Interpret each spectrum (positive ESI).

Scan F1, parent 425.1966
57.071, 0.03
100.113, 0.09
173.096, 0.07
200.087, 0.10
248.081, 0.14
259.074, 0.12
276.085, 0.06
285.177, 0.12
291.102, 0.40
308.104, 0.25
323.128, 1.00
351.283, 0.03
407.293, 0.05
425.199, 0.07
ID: Composition C25H29O6+; not identified further. Estimated probability 0.97. Elutes at 444 s.
Peaks: 173.096: C12H13O+ | 291.102: C19H15O3+ | 323.128: C20H19O4+ | 425.199: C25H29O6+ (precursor)

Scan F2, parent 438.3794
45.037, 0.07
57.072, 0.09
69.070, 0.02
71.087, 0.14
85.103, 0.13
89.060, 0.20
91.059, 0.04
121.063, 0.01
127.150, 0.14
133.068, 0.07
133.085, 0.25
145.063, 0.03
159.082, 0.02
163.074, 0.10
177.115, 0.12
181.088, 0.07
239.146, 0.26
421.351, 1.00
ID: C23H52NO6+; most likely C23H48O6 as [M+NH4]+. No structure assigned. Class: Organooxygen compounds. Estimated probability 0.98. Elutes at 473 s.
Peaks: 71.087: C5H11+ | 85.103: C6H13+ | 421.351: C23H49O6+
Possible structures for C23H48O6 [M+NH4]+ (probability): 2-[2-[2-[2-(2-tridecoxyethoxy)ethoxy]ethoxy]ethoxy]ethanol, CCCCCCCCCCCCCOCCOCCOCCOCCOCCO (13%) | CC(C)CCCCCCCCCCOCCOCCOCCOCCOCCO (9%) | CCCCCCCCCCC(C)COCCOCCOCCOCCOCCO (in silico) (3%) | not listed (75%)

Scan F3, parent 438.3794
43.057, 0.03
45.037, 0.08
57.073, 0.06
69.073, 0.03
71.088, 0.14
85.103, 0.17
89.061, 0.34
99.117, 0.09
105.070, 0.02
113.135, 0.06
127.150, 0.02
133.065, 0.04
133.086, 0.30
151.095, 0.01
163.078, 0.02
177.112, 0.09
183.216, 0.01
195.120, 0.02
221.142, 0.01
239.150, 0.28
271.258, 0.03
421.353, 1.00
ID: C23H52NO6+; most likely C23H48O6 as [M+NH4]+. No structure assigned. Class: Organooxygen compounds. Estimated probability 0.99. Elutes at 478 s.
Peaks: 99.117: C7H15+ | 239.150: C10H23O6+ | 421.353: C23H49O6+
Possible structures for C23H48O6 [M+NH4]+ (probability): 2-[2-[2-[2-(2-tridecoxyethoxy)ethoxy]ethoxy]ethoxy]ethanol, CCCCCCCCCCCCCOCCOCCOCCOCCOCCO (13%) | CC(C)CCCCCCCCCCOCCOCCOCCOCCOCCO (9%) | CCCCCCCCCCC(C)COCCOCCOCCOCCOCCO (in silico) (3%) | not listed (75%)

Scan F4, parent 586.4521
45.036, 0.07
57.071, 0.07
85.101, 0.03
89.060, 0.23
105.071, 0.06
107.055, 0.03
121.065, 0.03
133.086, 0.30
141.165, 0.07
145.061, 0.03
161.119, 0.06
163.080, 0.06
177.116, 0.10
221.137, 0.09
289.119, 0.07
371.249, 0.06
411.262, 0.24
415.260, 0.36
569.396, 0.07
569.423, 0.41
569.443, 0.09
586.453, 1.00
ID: Composition C29H64NO10+; not identified further. Class: Organooxygen compounds. Estimated probability 0.99. Elutes at 447 s.
Peaks: 57.071: C4H9+ | 85.101: C6H13+ | 89.060: C4H9O2+ | 105.071: C8H9+ | 121.065: C8H9O+ | 133.086: C6H13O3+ | 141.165: C10H21+ | 161.119: C8H17O3+ | 569.423: C29H61O10+ | 586.453: C29H64NO10+ (precursor)

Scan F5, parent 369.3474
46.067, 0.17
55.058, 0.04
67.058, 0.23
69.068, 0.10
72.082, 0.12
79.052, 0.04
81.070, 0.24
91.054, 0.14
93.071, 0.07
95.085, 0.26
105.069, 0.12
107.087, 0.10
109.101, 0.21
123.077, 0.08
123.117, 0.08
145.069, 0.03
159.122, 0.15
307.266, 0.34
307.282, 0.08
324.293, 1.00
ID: Composition C22H45N2O2+; not identified further. Estimated probability 0.99. Elutes at 456 s.
Peaks: 72.082: C4H10N+ | 81.070: C6H9+ | 91.054: C7H7+ | 93.071: C7H9+ | 95.085: C7H11+ | 105.069: C8H9+ | 107.087: C8H11+ | 109.101: C8H13+ | 123.117: C9H15+ | 324.293: C20H38NO2+

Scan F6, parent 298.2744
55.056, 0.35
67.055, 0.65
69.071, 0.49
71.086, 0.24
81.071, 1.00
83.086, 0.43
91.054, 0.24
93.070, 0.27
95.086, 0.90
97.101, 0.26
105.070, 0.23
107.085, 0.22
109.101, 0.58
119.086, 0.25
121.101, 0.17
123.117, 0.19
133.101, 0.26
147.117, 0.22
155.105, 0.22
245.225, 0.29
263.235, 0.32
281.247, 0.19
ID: Composition C18H36NO2+; not identified further. Estimated probability 1.00. Elutes at 452 s.
Peaks: 67.055: C5H7+ | 69.071: C5H9+ | 71.086: C5H11+ | 81.071: C6H9+ | 83.086: C6H11+ | 91.054: C7H7+ | 93.070: C7H9+ | 95.086: C7H11+ | 97.101: C7H13+ | 105.070: C8H9+ | 107.085: C8H11+ | 109.101: C8H13+ | 119.086: C9H11+ | 121.101: C9H13+ | 123.117: C9H15+ | 133.101: C10H13+ | 147.117: C11H15+ | 281.247: C18H33O2+

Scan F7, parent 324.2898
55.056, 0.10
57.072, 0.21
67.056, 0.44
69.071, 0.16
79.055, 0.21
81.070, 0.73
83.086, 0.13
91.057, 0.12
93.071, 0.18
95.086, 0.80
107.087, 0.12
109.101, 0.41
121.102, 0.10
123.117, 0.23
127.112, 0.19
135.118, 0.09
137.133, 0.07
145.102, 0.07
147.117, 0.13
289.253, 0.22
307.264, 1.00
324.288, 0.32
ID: Composition C20H38NO2+; not identified further. Estimated probability 1.00. Elutes at 456 s.
Peaks: 69.071: C5H9+ | 79.055: C6H7+ | 81.070: C6H9+ | 83.086: C6H11+ | 93.071: C7H9+ | 95.086: C7H11+ | 107.087: C8H11+ | 109.101: C8H13+ | 121.102: C9H13+ | 123.117: C9H15+ | 127.112: C8H15O+ | 135.118: C10H15+ | 137.133: C10H17+ | 145.102: C11H13+ | 147.117: C11H15+ | 289.253: C20H33O+ | 307.264: C20H35O2+ | 324.288: C20H38NO2+ (precursor)

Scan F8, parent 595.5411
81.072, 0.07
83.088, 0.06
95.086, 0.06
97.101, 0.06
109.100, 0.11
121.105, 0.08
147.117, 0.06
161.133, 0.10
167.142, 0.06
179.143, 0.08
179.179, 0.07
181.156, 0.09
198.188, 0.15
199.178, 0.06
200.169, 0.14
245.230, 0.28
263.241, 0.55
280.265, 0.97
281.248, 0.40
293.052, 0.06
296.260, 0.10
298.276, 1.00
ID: Composition C36H71N2O4+; not identified further. Estimated probability 0.99. Elutes at 442 s.
Peaks: 95.086: C7H11+ | 97.101: C7H13+ | 109.100: C8H13+ | 147.117: C11H15+ | 161.133: C12H17+ | 179.143: C12H19O+ | 179.179: C13H23+ | 280.265: C18H34NO+ | 281.248: C18H33O2+ | 296.260: C18H34NO2+ | 298.276: C18H36NO2+

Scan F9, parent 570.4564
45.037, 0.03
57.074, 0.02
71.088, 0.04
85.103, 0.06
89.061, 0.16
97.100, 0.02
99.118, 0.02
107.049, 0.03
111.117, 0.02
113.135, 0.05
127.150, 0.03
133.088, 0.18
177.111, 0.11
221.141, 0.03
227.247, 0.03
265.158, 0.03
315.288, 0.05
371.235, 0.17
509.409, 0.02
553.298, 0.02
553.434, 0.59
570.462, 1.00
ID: C29H64NO9+; most likely C29H60O9 as [M+NH4]+. No structure assigned. Class: Organooxygen compounds. Estimated probability 0.93. Elutes at 473 s.
Peaks: 85.103: C6H13+ | 89.061: C4H9O2+ | 99.118: C7H15+ | 107.049: C7H7O+ | 127.150: C9H19+ | 133.088: C6H13O3+ | 177.111: C8H17O4+ | 553.434: C29H61O9+ | 570.462: C29H64NO9+ (precursor)
Possible structures for C29H60O9 [M+NH4]+ (probability): CCCCCCCCCCCCCOCCOCCOCCOCCOCCOCCOCCOCCO (33%) | CC(C)CCCCCCCCCCOCCOCCOCCOCCOCCOCCOCCOCCO (7%) | not listed (60%)

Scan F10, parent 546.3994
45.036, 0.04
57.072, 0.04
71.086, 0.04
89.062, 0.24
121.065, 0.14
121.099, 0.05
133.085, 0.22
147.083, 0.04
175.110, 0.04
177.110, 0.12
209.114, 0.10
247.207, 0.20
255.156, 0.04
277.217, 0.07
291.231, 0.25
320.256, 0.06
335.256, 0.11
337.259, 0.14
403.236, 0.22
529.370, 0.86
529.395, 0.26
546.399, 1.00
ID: Composition C29H56NO8+; not identified further. Estimated probability 0.96. Elutes at 458 s.
Peaks: 71.086: C5H11+ | 121.065: C8H9O+ | 247.207: C17H27O+ | 277.217: C18H29O2+ | 291.231: C19H31O2+ | 337.259: C17H37O6+ | 403.236: C20H35O8+ | 529.370: C29H53O8+ | 546.399: C29H56NO8+ (precursor)

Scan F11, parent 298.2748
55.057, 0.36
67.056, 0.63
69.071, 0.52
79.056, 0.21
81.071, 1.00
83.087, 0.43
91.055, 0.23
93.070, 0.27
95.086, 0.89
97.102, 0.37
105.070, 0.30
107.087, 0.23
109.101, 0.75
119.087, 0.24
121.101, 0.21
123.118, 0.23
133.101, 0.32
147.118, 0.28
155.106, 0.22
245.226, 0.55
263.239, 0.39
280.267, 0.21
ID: Composition C18H36NO2+; not identified further. Estimated probability 1.00. Elutes at 457 s.
Peaks: 69.071: C5H9+ | 81.071: C6H9+ | 83.087: C6H11+ | 91.055: C7H7+ | 93.070: C7H9+ | 95.086: C7H11+ | 97.102: C7H13+ | 105.070: C8H9+ | 107.087: C8H11+ | 109.101: C8H13+ | 119.087: C9H11+ | 121.101: C9H13+ | 123.118: C9H15+ | 133.101: C10H13+ | 147.118: C11H15+ | 155.106: C9H15O2+ | 245.226: C18H29+ | 263.239: C18H31O+ | 280.267: C18H34NO+

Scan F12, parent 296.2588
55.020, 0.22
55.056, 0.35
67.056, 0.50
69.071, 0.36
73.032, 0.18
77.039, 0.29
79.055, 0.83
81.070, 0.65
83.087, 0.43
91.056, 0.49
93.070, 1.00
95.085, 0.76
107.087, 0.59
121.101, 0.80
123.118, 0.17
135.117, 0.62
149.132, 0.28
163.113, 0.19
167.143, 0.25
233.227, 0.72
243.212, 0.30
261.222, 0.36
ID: Composition C18H34NO2+; not identified further. Estimated probability 0.98. Elutes at 449 s.
Peaks: 67.056: C5H7+ | 69.071: C5H9+ | 77.039: C6H5+ | 79.055: C6H7+ | 81.070: C6H9+ | 83.087: C6H11+ | 91.056: C7H7+ | 93.070: C7H9+ | 95.085: C7H11+ | 107.087: C8H11+ | 121.101: C9H13+ | 123.118: C9H15+ | 135.117: C10H15+ | 149.132: C11H17+ | 167.143: C11H19O+ | 233.227: C17H29+ | 243.212: C18H27+ | 261.222: C18H29O+

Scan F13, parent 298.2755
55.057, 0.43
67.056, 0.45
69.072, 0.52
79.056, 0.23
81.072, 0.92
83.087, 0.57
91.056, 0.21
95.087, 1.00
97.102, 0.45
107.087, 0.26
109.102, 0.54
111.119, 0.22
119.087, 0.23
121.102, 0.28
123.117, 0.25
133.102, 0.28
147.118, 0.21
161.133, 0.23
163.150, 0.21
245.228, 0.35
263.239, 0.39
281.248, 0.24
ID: Composition C18H36NO2+; not identified further. Estimated probability 1.00. Elutes at 443 s.
Peaks: 79.056: C6H7+ | 81.072: C6H9+ | 91.056: C7H7+ | 95.087: C7H11+ | 97.102: C7H13+ | 107.087: C8H11+ | 109.102: C8H13+ | 119.087: C9H11+ | 121.102: C9H13+ | 123.117: C9H15+ | 133.102: C10H13+ | 147.118: C11H15+ | 161.133: C12H17+ | 245.228: C18H29+ | 263.239: C18H31O+ | 281.248: C18H33O2+

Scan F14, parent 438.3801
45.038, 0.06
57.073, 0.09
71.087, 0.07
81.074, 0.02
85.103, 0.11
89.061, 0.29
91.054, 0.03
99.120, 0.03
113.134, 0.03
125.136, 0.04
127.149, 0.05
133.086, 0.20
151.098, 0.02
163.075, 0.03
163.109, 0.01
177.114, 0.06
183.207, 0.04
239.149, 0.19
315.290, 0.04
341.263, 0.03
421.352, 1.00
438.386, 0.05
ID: C23H52NO6+; most likely C23H48O6 as [M+NH4]+. No structure assigned. Class: Organooxygen compounds. Estimated probability 0.98. Elutes at 475 s.
Peaks: 71.087: C5H11+ | 127.149: C9H19+ | 239.149: C10H23O6+ | 421.352: C23H49O6+
Possible structures for C23H48O6 [M+NH4]+ (probability): 2-[2-[2-[2-(2-tridecoxyethoxy)ethoxy]ethoxy]ethoxy]ethanol, CCCCCCCCCCCCCOCCOCCOCCOCCOCCO (13%) | CC(C)CCCCCCCCCCOCCOCCOCCOCCOCCO (9%) | CCCCCCCCCCC(C)COCCOCCOCCOCCOCCO (in silico) (3%) | not listed (75%)

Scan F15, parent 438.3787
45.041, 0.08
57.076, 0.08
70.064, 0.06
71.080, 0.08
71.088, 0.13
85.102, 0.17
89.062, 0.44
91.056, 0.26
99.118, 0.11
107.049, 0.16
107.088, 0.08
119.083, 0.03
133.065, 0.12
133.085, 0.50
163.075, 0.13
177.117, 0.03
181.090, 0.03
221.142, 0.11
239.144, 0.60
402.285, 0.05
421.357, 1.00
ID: C23H52NO6+; most likely C23H48O6 as [M+NH4]+. No structure assigned. Class: Organooxygen compounds. Estimated probability 0.97. Elutes at 471 s.
Peaks: 85.102: C6H13+ | 91.056: C7H7+ | 99.118: C7H15+ | 107.049: C7H7O+ | 133.065: C9H9O+ | 421.357: C23H49O6+
Possible structures for C23H48O6 [M+NH4]+ (probability): 2-[2-[2-[2-(2-tridecoxyethoxy)ethoxy]ethoxy]ethoxy]ethanol, CCCCCCCCCCCCCOCCOCCOCCOCCOCCO (13%) | CC(C)CCCCCCCCCCOCCOCCOCCOCCOCCO (9%) | CCCCCCCCCCC(C)COCCOCCOCCOCCOCCO (in silico) (3%) | not listed (75%)

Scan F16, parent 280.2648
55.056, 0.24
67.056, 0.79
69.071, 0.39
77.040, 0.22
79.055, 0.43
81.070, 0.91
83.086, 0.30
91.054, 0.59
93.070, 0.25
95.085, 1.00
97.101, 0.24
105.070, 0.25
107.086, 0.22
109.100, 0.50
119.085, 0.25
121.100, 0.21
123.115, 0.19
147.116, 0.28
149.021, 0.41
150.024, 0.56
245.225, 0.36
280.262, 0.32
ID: Composition C18H34NO+; not identified further. Estimated probability 0.99. Elutes at 443 s.
Peaks: 67.056: C5H7+ | 69.071: C5H9+ | 77.040: C6H5+ | 79.055: C6H7+ | 81.070: C6H9+ | 83.086: C6H11+ | 91.054: C7H7+ | 93.070: C7H9+ | 95.085: C7H11+ | 97.101: C7H13+ | 105.070: C8H9+ | 107.086: C8H11+ | 119.085: C9H11+ | 121.100: C9H13+ | 147.116: C11H15+ | 245.225: C18H29+ | 280.262: C18H34NO+ (precursor)

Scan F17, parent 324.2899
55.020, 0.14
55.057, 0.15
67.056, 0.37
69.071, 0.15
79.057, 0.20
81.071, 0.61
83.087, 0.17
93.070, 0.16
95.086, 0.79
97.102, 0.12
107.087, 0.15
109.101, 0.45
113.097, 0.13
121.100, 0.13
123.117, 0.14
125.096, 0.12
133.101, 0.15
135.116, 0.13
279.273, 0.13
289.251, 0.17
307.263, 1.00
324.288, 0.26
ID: Composition C20H38NO2+; not identified further. Estimated probability 1.00. Elutes at 453 s.
Peaks: 69.071: C5H9+ | 81.071: C6H9+ | 83.087: C6H11+ | 93.070: C7H9+ | 95.086: C7H11+ | 97.102: C7H13+ | 107.087: C8H11+ | 109.101: C8H13+ | 113.097: C7H13O+ | 123.117: C9H15+ | 125.096: C8H13O+ | 133.101: C10H13+ | 135.116: C10H15+ | 289.251: C20H33O+ | 307.263: C20H35O2+ | 324.288: C20H38NO2+ (precursor)

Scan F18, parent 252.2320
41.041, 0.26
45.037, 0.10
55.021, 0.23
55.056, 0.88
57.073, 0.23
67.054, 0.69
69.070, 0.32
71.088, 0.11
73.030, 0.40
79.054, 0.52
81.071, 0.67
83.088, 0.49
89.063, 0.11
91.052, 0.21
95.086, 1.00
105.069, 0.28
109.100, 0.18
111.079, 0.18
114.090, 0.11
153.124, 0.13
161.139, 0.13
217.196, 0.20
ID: Composition C16H30NO+; not identified further. Estimated probability 0.95. Elutes at 459 s.
Peaks: 55.056: C4H7+ | 67.054: C5H7+ | 69.070: C5H9+ | 79.054: C6H7+ | 81.071: C6H9+ | 95.086: C7H11+ | 105.069: C8H9+ | 114.090: C6H12NO+ | 217.196: C16H25+

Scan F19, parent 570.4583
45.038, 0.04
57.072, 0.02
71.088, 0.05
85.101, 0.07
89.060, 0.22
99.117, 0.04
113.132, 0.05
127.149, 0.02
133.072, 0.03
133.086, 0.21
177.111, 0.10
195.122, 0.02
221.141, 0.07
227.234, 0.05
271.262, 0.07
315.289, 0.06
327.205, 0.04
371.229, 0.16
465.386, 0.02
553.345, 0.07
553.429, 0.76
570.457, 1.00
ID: C29H64NO9+; most likely C29H60O9 as [M+NH4]+. No structure assigned. Class: Organooxygen compounds. Estimated probability 0.93. Elutes at 475 s.
Peaks: 85.101: C6H13+ | 89.060: C4H9O2+ | 99.117: C7H15+ | 113.132: C8H17+ | 133.086: C6H13O3+ | 271.262: C17H35O2+ | 327.205: C14H31O8+ | 371.229: C16H35O9+ | 553.429: C29H61O9+ | 570.457: C29H64NO9+ (precursor)
Possible structures for C29H60O9 [M+NH4]+ (probability): CCCCCCCCCCCCCOCCOCCOCCOCCOCCOCCOCCOCCO (33%) | CC(C)CCCCCCCCCCOCCOCCOCCOCCOCCOCCOCCOCCO (7%) | not listed (60%)

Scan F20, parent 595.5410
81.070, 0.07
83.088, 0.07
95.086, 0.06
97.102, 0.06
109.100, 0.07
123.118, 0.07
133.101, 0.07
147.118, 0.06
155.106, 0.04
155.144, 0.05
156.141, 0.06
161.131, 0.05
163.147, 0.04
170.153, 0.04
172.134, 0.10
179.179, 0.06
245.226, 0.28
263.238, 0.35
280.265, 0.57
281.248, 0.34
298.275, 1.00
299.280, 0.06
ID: Composition C36H71N2O4+; not identified further. Estimated probability 0.99. Elutes at 452 s.
Peaks: 81.070: C6H9+ | 95.086: C7H11+ | 97.102: C7H13+ | 109.100: C8H13+ | 123.118: C9H15+ | 133.101: C10H13+ | 147.118: C11H15+ | 155.106: C9H15O2+ | 155.144: C10H19O+ | 163.147: C12H19+ | 170.153: C10H20NO+ | 172.134: C9H18NO2+ | 179.179: C13H23+ | 245.226: C18H29+ | 263.238: C18H31O+ | 280.265: C18H34NO+ | 281.248: C18H33O2+ | 298.275: C18H36NO2+

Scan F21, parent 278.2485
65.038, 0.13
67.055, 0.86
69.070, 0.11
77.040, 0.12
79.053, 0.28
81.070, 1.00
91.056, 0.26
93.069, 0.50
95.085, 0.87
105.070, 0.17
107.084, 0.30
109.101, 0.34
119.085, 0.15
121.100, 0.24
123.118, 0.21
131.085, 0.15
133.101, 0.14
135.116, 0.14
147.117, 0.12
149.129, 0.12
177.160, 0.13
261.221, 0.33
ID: Composition C18H32NO+; not identified further. Class: Fatty Acyls. Estimated probability 0.98. Elutes at 477 s.
Peaks: 65.038: C5H5+ | 67.055: C5H7+ | 69.070: C5H9+ | 77.040: C6H5+ | 79.053: C6H7+ | 81.070: C6H9+ | 91.056: C7H7+ | 93.069: C7H9+ | 95.085: C7H11+ | 105.070: C8H9+ | 109.101: C8H13+ | 119.085: C9H11+ | 121.100: C9H13+ | 123.118: C9H15+ | 131.085: C10H11+ | 133.101: C10H13+ | 135.116: C10H15+ | 147.117: C11H15+ | 261.221: C18H29O+

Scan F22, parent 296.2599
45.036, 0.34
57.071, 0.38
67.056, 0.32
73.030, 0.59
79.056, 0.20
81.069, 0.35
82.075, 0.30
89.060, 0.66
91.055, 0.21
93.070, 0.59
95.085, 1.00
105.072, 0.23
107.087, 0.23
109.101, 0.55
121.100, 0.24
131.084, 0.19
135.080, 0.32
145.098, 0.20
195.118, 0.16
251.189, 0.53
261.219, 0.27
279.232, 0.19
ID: Composition C18H34NO2+; not identified further. Estimated probability 0.95. Elutes at 481 s.
Peaks: 57.071: C4H9+ | 73.030: C3H5O2+ | 81.069: C6H9+ | 91.055: C7H7+ | 93.070: C7H9+ | 95.085: C7H11+ | 107.087: C8H11+ | 109.101: C8H13+ | 135.080: C9H11O+ | 279.232: C18H31O2+

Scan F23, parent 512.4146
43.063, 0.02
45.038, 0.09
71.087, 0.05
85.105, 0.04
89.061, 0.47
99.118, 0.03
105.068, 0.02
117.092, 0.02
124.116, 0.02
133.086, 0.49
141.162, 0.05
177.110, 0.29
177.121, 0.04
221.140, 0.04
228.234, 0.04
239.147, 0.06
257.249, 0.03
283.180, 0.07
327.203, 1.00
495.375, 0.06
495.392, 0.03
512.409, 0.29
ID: C26H58NO8+; most likely C26H54O8 as [M+NH4]+. No structure assigned. Class: Organooxygen compounds. Estimated probability 0.94. Elutes at 472 s.
Peaks: 71.087: C5H11+ | 89.061: C4H9O2+ | 133.086: C6H13O3+ | 239.147: C10H23O6+ | 327.203: C14H31O8+
Possible structures for C26H54O8 [M+NH4]+ (probability): Dodecylheptaglycol, CCCCCCCCCCCCOCCOCCOCCOCCOCCOCCOCCO (18%) | CCCCCCCCCCC(C)OCCOCCOCCOCCOCCOCCOCCO (in silico) (7%) | CCCCCCCC(CCCC)OCCOCCOCCOCCOCCOCCOCCO (6%) | not listed (69%)

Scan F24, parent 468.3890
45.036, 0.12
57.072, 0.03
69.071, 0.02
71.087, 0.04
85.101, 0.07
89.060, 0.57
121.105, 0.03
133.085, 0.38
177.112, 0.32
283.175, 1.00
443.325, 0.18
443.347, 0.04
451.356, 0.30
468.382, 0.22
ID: C24H54NO7+; most likely C24H50O7 as [M+NH4]+. No structure assigned. Class: Organooxygen compounds. Estimated probability 0.95. Elutes at 476 s.
Peaks: 71.087: C5H11+ | 85.101: C6H13+ | 283.175: C12H27O7+
Possible structures for C24H50O7 [M+NH4]+ (probability): Hexaethylene glycol monododecyl ether, CCCCCCCCCCCCOCCOCCOCCOCCOCCOCCO (45%) | CCCCCCCCCCC(C)OCCOCCOCCOCCOCCOCCO (in silico) (4%) | CCCCCCCC(CCCC)OCCOCCOCCOCCOCCOCCO (3%) | not listed (48%)

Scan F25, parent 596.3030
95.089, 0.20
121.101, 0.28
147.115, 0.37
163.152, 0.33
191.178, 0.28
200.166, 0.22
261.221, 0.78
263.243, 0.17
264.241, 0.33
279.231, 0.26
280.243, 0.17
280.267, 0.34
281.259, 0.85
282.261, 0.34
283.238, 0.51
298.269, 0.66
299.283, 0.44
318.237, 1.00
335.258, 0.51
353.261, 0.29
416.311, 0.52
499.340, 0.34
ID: Unknown. Elutes at 447 s.

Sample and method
Source given for the study: unidentified soil organisms
Acquired on: TripleTOF 5600
Study design: Untargeted metabolomics of soil samples was used to study how soil metabolites change under different nitrogen deposition conditions.
Material: soil
Method: positive mode, TripleTOF 5600
Study: Nitrogen deposition soil samples
MassIVE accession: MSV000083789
